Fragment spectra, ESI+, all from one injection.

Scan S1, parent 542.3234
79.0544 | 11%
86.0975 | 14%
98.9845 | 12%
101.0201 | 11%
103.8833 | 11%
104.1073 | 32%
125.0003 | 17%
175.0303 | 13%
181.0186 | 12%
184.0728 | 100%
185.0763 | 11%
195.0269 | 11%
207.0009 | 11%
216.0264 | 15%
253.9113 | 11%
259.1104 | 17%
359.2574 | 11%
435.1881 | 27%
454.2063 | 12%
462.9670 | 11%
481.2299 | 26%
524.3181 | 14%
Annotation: Main product ions: 216.0264 C4H11NO7P+, 125.0003 C2H6O4P+, 104.1073 C5H14NO+. Fragments are those of a lysophosphatidylcholine. Mass fits LPC 20:5, C28H48NO7P, as [M+H]+. RT = 6.3 min

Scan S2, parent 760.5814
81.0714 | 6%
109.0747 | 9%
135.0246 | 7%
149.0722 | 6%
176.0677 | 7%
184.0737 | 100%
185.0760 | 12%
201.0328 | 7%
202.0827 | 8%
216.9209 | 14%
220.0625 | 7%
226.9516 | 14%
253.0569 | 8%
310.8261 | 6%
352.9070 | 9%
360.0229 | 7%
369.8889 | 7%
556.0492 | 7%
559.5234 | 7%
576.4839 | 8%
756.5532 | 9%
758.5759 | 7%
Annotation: [M+H]+ of PC 34:1, C42H82NO8P. Estimated probability 1.00. RT = 11.7 min

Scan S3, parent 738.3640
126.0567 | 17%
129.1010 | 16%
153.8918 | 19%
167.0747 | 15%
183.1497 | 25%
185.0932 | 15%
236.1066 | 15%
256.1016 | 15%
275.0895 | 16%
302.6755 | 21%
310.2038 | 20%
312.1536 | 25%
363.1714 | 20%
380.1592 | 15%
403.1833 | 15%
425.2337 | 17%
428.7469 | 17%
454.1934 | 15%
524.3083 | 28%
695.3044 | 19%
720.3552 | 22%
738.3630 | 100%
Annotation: C37H49FN7O8+ fits the precursor and fragments; [M+H]+ of C37H48FN7O8. Structure not assigned. RT = 3.5 min

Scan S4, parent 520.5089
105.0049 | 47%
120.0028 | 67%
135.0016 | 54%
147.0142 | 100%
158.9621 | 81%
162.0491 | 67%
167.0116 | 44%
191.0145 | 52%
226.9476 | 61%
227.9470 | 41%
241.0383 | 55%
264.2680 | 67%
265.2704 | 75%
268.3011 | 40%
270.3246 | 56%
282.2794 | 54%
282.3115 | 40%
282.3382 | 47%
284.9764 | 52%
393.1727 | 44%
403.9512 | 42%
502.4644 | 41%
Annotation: Cer 18:1;O2/16:0, C34H67NO3, [M+H-H2O]+; ceramide by its class-specific fragments. RT = 12.5 min

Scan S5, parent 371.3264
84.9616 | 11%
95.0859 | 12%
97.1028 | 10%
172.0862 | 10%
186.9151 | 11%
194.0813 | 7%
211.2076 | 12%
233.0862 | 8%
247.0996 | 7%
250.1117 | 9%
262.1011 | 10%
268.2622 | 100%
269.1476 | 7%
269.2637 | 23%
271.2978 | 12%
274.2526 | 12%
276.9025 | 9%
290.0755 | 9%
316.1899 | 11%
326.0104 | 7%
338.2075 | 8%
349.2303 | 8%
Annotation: Composition C21H43N2O3+; not identified further. Estimated probability 0.97. RT = 6.1 min

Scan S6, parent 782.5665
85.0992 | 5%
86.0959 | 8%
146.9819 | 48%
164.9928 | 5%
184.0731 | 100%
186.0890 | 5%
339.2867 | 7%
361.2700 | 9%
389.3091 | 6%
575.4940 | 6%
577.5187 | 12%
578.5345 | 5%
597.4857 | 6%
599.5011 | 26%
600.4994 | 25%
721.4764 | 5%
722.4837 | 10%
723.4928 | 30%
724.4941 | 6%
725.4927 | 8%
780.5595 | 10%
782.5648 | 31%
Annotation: Composition C42H82NNaO8P+; not identified further. Likely class: Glycerophospholipids. Estimated probability 1.00. RT = 8.9 min

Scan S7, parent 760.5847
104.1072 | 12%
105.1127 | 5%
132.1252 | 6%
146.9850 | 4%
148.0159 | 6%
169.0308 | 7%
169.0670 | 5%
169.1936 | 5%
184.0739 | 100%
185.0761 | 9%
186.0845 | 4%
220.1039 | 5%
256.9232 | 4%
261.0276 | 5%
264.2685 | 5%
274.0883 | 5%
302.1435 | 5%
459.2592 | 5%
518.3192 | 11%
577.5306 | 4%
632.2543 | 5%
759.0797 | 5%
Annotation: [M+H]+ of PC 34:1, C42H82NO8P. Estimated probability 1.00. RT = 6.7 min

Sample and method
Species: Homo sapiens
Acquired on: maXis
Preparation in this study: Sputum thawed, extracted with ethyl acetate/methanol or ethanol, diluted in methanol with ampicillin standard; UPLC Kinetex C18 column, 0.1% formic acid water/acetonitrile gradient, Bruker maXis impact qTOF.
Study design: Cross-sectional and some longitudinal sputum samples from adult patients were profiled by untargeted LC-MS/MS to relate sputum metabolome to disease severity and microbiome. Samples were extracted with ethyl acetate/methanol and with ethanol.
Method: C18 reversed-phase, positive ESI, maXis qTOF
Material: sputum
Title: Cross Sectional CF Sputum Samples
Accession: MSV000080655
